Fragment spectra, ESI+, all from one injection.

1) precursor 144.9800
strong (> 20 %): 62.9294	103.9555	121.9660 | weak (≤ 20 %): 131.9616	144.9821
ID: No annotation. Observed at 7.8 min.

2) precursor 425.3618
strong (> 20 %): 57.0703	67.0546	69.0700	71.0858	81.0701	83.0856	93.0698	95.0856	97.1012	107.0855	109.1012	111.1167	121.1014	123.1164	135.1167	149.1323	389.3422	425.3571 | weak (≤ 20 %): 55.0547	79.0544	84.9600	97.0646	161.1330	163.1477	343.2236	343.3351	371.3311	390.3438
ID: The ion is C26H49O4+. (p = 0.99). Observed at 7.9 min.
Assigned peaks: 389.3422 C26H45O2+ loss of 2 H2O | 371.3311 C26H43O+ loss of 3 H2O | 343.3351 C25H43+ loss of CH6O4 | 163.1477 C12H19+ | 161.1330 C12H17+ | 149.1323 C11H17+ | 135.1167 C10H15+ | 123.1164 C9H15+ | 121.1014 C9H13+ | 111.1167 C8H15+ | 109.1012 C8H13+ | 107.0855 C8H11+ | 97.1012 C7H13+ | 97.0646 C6H9O+ | 95.0856 C7H11+ | 93.0698 C7H9+ | 83.0856 C6H11+ | 81.0701 C6H9+ | 79.0544 C6H7+ | 71.0858 C5H11+ | 69.0700 C5H9+ | 67.0546 C5H7+ | 57.0703 C4H9+ | 55.0547 C4H7+

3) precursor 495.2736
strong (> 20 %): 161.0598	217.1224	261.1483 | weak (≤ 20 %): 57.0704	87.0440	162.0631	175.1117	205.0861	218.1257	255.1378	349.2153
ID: Tentative composition C30H39O6+. (p = 0.60). Observed at 8.0 min.
Assigned peaks: 261.1483 C16H21O3+ | 217.1224 C14H17O2+ | 175.1117 C12H15O+ | 161.0598 C10H9O2+ | 87.0440 C4H7O2+ | 57.0704 C4H9+

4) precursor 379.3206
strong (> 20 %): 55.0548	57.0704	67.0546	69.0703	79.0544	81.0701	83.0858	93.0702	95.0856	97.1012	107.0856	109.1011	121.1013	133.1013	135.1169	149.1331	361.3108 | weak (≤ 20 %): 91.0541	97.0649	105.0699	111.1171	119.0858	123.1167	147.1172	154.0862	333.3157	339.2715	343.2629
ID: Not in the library, but it fragments like FA 20:2 offset by +70.0419 = +C4H6O. Likely C24H42O3, observed as [M+H]+. The link is tentative. Observed at 8.3 min.
Assigned peaks: 361.3108 C24H41O2+ loss of H2O | 149.1331 C11H17+ | 147.1172 C11H15+ | 135.1169 C10H15+ | 133.1013 C10H13+ | 123.1167 C9H15+ | 121.1013 C9H13+ | 119.0858 C9H11+ | 111.1171 C8H15+ | 109.1011 C8H13+ | 107.0856 C8H11+ | 105.0699 C8H9+ | 97.1012 C7H13+ | 97.0649 C6H9O+ | 95.0856 C7H11+ | 93.0702 C7H9+ | 91.0541 C7H7+ | 83.0858 C6H11+ | 81.0701 C6H9+ | 79.0544 C6H7+ | 67.0546 C5H7+

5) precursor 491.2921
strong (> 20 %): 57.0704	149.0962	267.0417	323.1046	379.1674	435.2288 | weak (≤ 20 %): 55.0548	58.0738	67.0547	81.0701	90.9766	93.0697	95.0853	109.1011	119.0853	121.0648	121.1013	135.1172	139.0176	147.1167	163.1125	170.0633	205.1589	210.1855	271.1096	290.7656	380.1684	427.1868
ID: C28H44O5P+; most likely C28H43O5P as [M+H]+. No structure assigned. (p = 0.96). Observed at 8.3 min.
Assigned peaks: 435.2288 C24H36O5P+ loss of C4H8 | 379.1674 C20H28O5P+ loss of C8H16 | 323.1046 C16H20O5P+ loss of C12H24 | 271.1096 C13H20O4P+ | 267.0417 C12H12O5P+ | 205.1589 C14H21O+ | 149.0962 C10H13O+ | 121.1013 C9H13+ | 121.0648 C8H9O+ | 81.0701 C6H9+ | 57.0704 C4H9+

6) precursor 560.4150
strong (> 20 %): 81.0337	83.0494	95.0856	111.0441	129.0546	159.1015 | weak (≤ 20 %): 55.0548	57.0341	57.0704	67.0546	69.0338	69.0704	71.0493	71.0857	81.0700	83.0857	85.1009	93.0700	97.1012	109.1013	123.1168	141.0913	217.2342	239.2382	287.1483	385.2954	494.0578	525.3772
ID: C30H58NO8+; most likely C30H54O8 as [M+NH4]+. No structure assigned. (p = 0.99). Observed at 8.4 min.
Assigned peaks: 525.3772 C30H53O7+ loss of H2O + NH3 | 385.2954 C22H41O5+ loss of C8H17NO3 | 287.1483 C14H23O6+ | 159.1015 C8H15O3+ | 141.0913 C8H13O2+ | 129.0546 C6H9O3+ | 111.0441 C6H7O2+ | 109.1013 C8H13+ | 97.1012 C7H13+ | 95.0856 C7H11+ | 93.0700 C7H9+ | 83.0857 C6H11+ | 83.0494 C5H7O+ | 81.0700 C6H9+ | 81.0337 C5H5O+ | 71.0857 C5H11+ | 69.0338 C4H5O+ | 67.0546 C5H7+ | 57.0704 C4H9+ | 57.0341 C3H5O+ | 55.0548 C4H7+

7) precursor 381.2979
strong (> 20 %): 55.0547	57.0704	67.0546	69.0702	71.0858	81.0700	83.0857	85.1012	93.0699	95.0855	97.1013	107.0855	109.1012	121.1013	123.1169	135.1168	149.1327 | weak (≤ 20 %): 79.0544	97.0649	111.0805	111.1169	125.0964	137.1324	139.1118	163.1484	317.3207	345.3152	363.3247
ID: The ion is C23H41O4+. Likely class: Glycerolipids. (p = 1.00). Observed at 8.5 min.
Assigned peaks: 163.1484 C12H19+ | 149.1327 C11H17+ | 139.1118 C9H15O+ | 137.1324 C10H17+ | 135.1168 C10H15+ | 125.0964 C8H13O+ | 123.1169 C9H15+ | 121.1013 C9H13+ | 111.1169 C8H15+ | 111.0805 C7H11O+ | 109.1012 C8H13+ | 107.0855 C8H11+ | 97.1013 C7H13+ | 97.0649 C6H9O+ | 95.0855 C7H11+ | 93.0699 C7H9+ | 85.1012 C6H13+ | 83.0857 C6H11+ | 81.0700 C6H9+ | 79.0544 C6H7+ | 71.0858 C5H11+ | 69.0702 C5H9+ | 67.0546 C5H7+ | 57.0704 C4H9+ | 55.0547 C4H7+

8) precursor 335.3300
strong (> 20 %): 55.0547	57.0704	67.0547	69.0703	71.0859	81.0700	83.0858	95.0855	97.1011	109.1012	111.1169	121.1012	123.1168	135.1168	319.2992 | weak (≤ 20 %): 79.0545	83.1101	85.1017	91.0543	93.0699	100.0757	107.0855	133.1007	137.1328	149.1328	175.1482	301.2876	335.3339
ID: The ion is C23H43O+. (p = 0.96). Observed at 8.6 min.
Assigned peaks: 335.3339 C23H43O+ (precursor) | 319.2992 C22H39O+ loss of CH4 | 175.1482 C13H19+ loss of C10H24O | 149.1328 C11H17+ loss of C12H26O | 137.1328 C10H17+ loss of C13H26O | 135.1168 C10H15+ | 133.1007 C10H13+ | 123.1168 C9H15+ | 121.1012 C9H13+ | 111.1169 C8H15+ | 109.1012 C8H13+ | 107.0855 C8H11+ | 97.1011 C7H13+ | 95.0855 C7H11+ | 93.0699 C7H9+ | 91.0543 C7H7+ | 85.1017 C6H13+ | 83.0858 C6H11+ | 81.0700 C6H9+ | 79.0545 C6H7+ | 71.0859 C5H11+ | 69.0703 C5H9+ | 67.0547 C5H7+ | 57.0704 C4H9+ | 55.0547 C4H7+

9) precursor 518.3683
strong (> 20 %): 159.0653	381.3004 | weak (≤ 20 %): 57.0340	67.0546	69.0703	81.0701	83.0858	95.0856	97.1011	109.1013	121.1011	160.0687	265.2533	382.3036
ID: C27H52NO8+; most likely C27H48O8 as [M+NH4]+. No structure assigned. (p = 0.98). Observed at 8.6 min.
Structure candidates for C27H48O8 [M+NH4]+, most likely first: 2,3-diacetyloxypropyl 12-acetyloxyoctadecanoate, CCCCCCC(CCCCCCCCCCC(=O)OCC(COC(C)=O)OC(C)=O)OC(C)=O: 0.45 | 1,3-diacetyloxypropan-2-yl 12-acetyloxyoctadecanoate, CCCCCCC(CCCCCCCCCCC(=O)OC(COC(C)=O)COC(C)=O)OC(C)=O: 0.07 | CCCCCCCC(CCCCCCCCCC(=O)OCC(COC(C)=O)OC(C)=O)OC(C)=O: 0.06 | 2,3-diacetyloxypropyl 9-acetyloxyoctadecanoate, CCCCCCCCCC(CCCCCCCC(=O)OCC(COC(C)=O)OC(C)=O)OC(C)=O: 0.04 | 1,3-diacetyloxypropan-2-yl 10-acetyloxyoctadecanoate, CCCCCCCCC(CCCCCCCCC(=O)OC(COC(C)=O)COC(C)=O)OC(C)=O: 0.03 | not listed: 0.35
Assigned peaks: 381.3004 C23H41O4+ loss of C4H11NO4 | 159.0653 C7H11O4+ | 109.1013 C8H13+ | 95.0856 C7H11+ | 81.0701 C6H9+ | 57.0340 C3H5O+

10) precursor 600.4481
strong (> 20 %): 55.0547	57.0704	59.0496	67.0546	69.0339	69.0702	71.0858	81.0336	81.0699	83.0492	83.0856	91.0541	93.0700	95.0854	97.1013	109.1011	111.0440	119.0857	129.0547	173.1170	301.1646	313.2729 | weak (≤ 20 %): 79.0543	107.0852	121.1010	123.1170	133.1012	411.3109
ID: C33H62NO8+; most likely C33H58O8 as [M+NH4]+. No structure assigned. (p = 0.97). Observed at 8.7 min.
Assigned peaks: 411.3109 C24H43O5+ loss of C9H19NO3 | 313.2729 C19H37O3+ | 301.1646 C15H25O6+ | 173.1170 C9H17O3+ | 133.1012 C10H13+ | 129.0547 C6H9O3+ | 123.1170 C9H15+ | 121.1010 C9H13+ | 119.0857 C9H11+ | 111.0440 C6H7O2+ | 109.1011 C8H13+ | 107.0852 C8H11+ | 97.1013 C7H13+ | 95.0854 C7H11+ | 93.0700 C7H9+ | 91.0541 C7H7+ | 83.0856 C6H11+ | 83.0492 C5H7O+ | 81.0699 C6H9+ | 81.0336 C5H5O+ | 79.0543 C6H7+ | 71.0858 C5H11+ | 69.0702 C5H9+ | 69.0339 C4H5O+ | 67.0546 C5H7+ | 59.0496 C3H7O+ | 57.0704 C4H9+ | 55.0547 C4H7+

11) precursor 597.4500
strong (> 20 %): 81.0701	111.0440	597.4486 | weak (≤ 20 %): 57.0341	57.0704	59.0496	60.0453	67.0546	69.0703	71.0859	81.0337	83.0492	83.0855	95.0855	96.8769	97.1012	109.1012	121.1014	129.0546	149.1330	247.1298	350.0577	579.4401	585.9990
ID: Precursor ion composition C38H61O5+; no structure assigned. Observed at 8.9 min.
Assigned peaks: 597.4486 C38H61O5+ (precursor) | 579.4401 C38H59O4+ loss of H2O | 149.1330 C11H17+ | 129.0546 C6H9O3+ | 121.1014 C9H13+ | 111.0440 C6H7O2+ | 109.1012 C8H13+ | 97.1012 C7H13+ | 95.0855 C7H11+ | 83.0855 C6H11+ | 83.0492 C5H7O+ | 81.0701 C6H9+ | 81.0337 C5H5O+ | 71.0859 C5H11+ | 69.0703 C5H9+ | 67.0546 C5H7+ | 59.0496 C3H7O+ | 57.0704 C4H9+ | 57.0341 C3H5O+

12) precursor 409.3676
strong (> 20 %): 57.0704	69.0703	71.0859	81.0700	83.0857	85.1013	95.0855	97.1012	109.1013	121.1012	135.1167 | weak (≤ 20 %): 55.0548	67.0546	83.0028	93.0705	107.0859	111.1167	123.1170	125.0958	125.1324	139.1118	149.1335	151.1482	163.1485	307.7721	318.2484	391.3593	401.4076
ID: The ion is C26H49O3+. (p = 0.98). Observed at 9.0 min.
Assigned peaks: 163.1485 C12H19+ | 151.1482 C11H19+ | 149.1335 C11H17+ | 139.1118 C9H15O+ | 135.1167 C10H15+ | 125.1324 C9H17+ | 125.0958 C8H13O+ | 123.1170 C9H15+ | 121.1012 C9H13+ | 111.1167 C8H15+ | 109.1013 C8H13+ | 107.0859 C8H11+ | 97.1012 C7H13+ | 95.0855 C7H11+ | 93.0705 C7H9+ | 85.1013 C6H13+ | 83.0857 C6H11+ | 81.0700 C6H9+ | 71.0859 C5H11+ | 69.0703 C5H9+ | 67.0546 C5H7+ | 57.0704 C4H9+ | 55.0548 C4H7+

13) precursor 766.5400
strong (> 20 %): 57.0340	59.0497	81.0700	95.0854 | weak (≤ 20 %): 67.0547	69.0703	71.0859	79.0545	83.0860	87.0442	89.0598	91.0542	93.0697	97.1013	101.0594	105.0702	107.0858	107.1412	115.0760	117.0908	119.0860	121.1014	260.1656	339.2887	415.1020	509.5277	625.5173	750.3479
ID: The ion is C43H77NO8P+. Likely class: Glycerophospholipids. (p = 0.92). Observed at 9.3 min.
Assigned peaks: 509.5277 C34H69O2+ | 339.2887 C21H39O3+ | 121.1014 C9H13+ | 119.0860 C9H11+ | 117.0908 C6H13O2+ | 115.0760 C6H11O2+ | 107.0858 C8H11+ | 105.0702 C8H9+ | 101.0594 C5H9O2+ | 97.1013 C7H13+ | 95.0854 C7H11+ | 93.0697 C7H9+ | 91.0542 C7H7+ | 87.0442 C4H7O2+ | 83.0860 C6H11+ | 81.0700 C6H9+ | 79.0545 C6H7+ | 71.0859 C5H11+ | 69.0703 C5H9+ | 67.0547 C5H7+ | 59.0497 C3H7O+ | 57.0340 C3H5O+

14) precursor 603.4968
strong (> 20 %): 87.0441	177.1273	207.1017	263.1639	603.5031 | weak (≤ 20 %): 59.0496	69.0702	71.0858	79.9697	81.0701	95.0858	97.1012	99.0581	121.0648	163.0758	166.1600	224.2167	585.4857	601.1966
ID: C38H67O5+ fits the precursor and fragments; [M+H]+ of C38H66O5. Structure not assigned. Observed at 9.3 min.
Assigned peaks: 603.5031 C38H67O5+ (precursor) | 585.4857 C38H65O4+ loss of H2O | 263.1639 C16H23O3+ | 207.1017 C12H15O3+ | 177.1273 C12H17O+ | 163.0758 C10H11O2+ | 121.0648 C8H9O+ | 97.1012 C7H13+ | 95.0858 C7H11+ | 87.0441 C4H7O2+ | 81.0701 C6H9+ | 71.0858 C5H11+ | 69.0702 C5H9+ | 59.0496 C3H7O+

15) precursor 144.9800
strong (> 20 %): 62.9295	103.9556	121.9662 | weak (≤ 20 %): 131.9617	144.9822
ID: No confident match or formula. Observed at 9.4 min.

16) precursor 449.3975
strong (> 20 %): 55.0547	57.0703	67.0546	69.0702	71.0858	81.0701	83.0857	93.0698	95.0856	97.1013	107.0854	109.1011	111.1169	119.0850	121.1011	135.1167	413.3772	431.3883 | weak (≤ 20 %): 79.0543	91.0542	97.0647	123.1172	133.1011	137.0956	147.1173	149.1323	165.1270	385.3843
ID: The ion is C29H53O3+. (p = 0.99). Observed at 9.4 min.
Assigned peaks: 431.3883 C29H51O2+ loss of H2O | 413.3772 C29H49O+ loss of 2 H2O | 385.3843 C28H49+ loss of CH2O2 + H2O | 165.1270 C11H17O+ | 149.1323 C11H17+ | 147.1173 C11H15+ | 137.0956 C9H13O+ | 135.1167 C10H15+ | 133.1011 C10H13+ | 123.1172 C9H15+ | 121.1011 C9H13+ | 119.0850 C9H11+ | 111.1169 C8H15+ | 109.1011 C8H13+ | 107.0854 C8H11+ | 97.1013 C7H13+ | 97.0647 C6H9O+ | 95.0856 C7H11+ | 93.0698 C7H9+ | 91.0542 C7H7+ | 83.0857 C6H11+ | 81.0701 C6H9+ | 79.0543 C6H7+ | 71.0858 C5H11+ | 69.0702 C5H9+ | 67.0546 C5H7+ | 57.0703 C4H9+ | 55.0547 C4H7+

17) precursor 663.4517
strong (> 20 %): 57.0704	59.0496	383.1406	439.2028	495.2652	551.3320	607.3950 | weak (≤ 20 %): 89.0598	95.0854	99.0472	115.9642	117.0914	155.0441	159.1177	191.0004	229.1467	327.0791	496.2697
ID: Unknown. Observed at 10.1 min.

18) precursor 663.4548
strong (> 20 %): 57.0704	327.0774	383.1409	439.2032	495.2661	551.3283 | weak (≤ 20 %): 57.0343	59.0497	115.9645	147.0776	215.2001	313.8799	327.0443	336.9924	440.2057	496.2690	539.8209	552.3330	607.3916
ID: The ion is C42H64O4P+. Likely class: Organic phosphoric acids and derivatives. (p = 0.95). Observed at 10.6 min.
Assigned peaks: 607.3916 C38H56O4P+ loss of C4H8 | 551.3283 C34H48O4P+ loss of C8H16 | 495.2661 C30H40O4P+ loss of C12H24 | 439.2032 C26H32O4P+ | 383.1409 C22H24O4P+ | 327.0774 C18H16O4P+ | 59.0497 C3H7O+ | 57.0704 C4H9+

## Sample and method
Species: Mus musculus
Acquired on: Q Exactive
Run details: treatment: control (no sleep deprivation); strain: C57BL/6N; health: healthy; material: serum; extract: methanol-water (4:1); method: C18 reverse phase, positive mode, Q Exactive
Title: ONR Primary - plasma
